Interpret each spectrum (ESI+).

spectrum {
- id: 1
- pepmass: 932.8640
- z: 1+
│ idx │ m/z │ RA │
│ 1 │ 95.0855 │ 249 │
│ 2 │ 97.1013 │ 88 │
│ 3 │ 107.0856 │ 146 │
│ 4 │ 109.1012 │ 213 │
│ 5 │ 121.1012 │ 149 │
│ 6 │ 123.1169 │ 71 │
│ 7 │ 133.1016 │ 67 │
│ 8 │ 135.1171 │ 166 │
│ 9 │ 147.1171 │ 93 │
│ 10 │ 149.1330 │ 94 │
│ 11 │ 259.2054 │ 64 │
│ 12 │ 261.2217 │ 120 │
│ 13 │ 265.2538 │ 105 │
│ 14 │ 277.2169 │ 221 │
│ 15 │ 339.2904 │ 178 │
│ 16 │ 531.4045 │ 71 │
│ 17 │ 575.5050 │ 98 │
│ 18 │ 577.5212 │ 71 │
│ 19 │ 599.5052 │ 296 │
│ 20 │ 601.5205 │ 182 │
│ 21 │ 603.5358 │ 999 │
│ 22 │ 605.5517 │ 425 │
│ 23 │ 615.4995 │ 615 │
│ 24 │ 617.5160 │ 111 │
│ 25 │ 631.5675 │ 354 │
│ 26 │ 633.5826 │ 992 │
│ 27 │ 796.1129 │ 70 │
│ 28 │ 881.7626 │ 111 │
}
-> Ion C59H114NO6+, likely [M+NH4]+ of C59H110O6; structure open. RT 870 s. CE 35.

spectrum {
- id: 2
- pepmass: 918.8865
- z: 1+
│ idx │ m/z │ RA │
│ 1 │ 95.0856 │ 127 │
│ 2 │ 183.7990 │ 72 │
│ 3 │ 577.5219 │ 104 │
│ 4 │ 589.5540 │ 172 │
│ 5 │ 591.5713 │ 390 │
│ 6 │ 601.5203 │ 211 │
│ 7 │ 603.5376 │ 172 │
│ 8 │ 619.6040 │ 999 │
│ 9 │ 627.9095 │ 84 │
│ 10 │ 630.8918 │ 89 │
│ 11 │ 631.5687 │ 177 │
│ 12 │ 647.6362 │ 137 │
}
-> Tentative composition C59H116NO5+. RT 874 s. CE 35.

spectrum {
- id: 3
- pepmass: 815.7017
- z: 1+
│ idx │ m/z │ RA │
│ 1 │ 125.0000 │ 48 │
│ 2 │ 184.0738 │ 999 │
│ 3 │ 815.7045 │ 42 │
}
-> Ion C47H96N2O6P+, likely [M+H]+ of C47H95N2O6P; structure open. RT 876 s. CE 35.

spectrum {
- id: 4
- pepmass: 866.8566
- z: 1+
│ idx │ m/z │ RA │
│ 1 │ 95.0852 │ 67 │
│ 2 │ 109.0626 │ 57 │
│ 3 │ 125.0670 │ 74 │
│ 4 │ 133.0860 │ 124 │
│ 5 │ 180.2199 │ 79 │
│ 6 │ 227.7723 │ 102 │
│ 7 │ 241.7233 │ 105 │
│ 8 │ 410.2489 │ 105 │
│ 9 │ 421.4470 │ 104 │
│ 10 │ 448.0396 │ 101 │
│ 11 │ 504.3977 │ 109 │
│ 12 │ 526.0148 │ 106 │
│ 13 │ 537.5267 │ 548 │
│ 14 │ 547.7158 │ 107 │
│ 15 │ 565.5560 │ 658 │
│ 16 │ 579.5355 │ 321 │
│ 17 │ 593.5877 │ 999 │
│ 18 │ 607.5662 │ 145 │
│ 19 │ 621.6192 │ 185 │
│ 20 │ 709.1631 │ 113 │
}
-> Tentative composition C55H112NO5+. RT 876 s. CE 35.

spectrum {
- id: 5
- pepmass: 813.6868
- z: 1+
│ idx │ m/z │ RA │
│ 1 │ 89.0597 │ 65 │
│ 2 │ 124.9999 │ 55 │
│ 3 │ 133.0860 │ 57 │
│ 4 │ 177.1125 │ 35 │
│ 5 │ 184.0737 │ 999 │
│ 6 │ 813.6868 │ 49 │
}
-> Lipid SM 42:2;O2 (C47H93N2O6P, [M+H]+); chains and positions are not fixed. RT 878 s. CE 35.

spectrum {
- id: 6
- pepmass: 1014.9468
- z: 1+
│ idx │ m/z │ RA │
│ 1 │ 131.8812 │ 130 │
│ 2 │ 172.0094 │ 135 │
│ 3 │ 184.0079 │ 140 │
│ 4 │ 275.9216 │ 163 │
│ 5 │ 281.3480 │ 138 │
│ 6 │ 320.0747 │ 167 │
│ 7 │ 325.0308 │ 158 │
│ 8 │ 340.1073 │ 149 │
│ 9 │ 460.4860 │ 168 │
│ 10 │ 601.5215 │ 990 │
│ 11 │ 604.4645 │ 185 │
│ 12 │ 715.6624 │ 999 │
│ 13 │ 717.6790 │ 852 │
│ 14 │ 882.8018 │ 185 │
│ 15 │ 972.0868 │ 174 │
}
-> [M+NH4]+ of TG 62:3, C65H120O6 (rule-based lipid annotation). RT 885 s. CE 35.

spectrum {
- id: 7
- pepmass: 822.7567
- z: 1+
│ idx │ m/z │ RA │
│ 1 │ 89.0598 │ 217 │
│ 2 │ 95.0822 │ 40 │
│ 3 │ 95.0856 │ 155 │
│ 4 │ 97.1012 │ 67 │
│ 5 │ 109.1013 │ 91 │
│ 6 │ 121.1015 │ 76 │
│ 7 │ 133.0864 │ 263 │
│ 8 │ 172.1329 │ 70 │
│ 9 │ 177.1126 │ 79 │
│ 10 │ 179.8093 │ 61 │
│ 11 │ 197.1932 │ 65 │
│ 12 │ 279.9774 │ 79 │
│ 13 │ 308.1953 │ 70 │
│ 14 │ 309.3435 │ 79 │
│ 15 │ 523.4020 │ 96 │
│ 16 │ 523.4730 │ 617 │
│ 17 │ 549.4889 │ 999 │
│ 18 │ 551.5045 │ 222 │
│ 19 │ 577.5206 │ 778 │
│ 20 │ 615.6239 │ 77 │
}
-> Composition C51H100NO6+; not identified further. RT 889 s. CE 35.

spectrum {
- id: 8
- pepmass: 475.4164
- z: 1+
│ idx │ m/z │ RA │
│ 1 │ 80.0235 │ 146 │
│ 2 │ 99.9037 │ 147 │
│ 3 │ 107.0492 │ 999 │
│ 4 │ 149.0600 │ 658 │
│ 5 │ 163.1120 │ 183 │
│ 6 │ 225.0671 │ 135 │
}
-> Composition C31H55O3+; not identified further. RT 892 s. CE 35.

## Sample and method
Species: Homo sapiens
MS platform: Obitrap ID-X Tribrid
Study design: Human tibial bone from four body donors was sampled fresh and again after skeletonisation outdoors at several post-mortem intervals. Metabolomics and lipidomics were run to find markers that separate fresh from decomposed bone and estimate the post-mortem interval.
Clinical group: deceased body donor
Method: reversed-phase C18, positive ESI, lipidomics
Decomposition stage: Fresh
Material: tibial bone
Time: 2-10 days (fresh, pre-placement)
Title: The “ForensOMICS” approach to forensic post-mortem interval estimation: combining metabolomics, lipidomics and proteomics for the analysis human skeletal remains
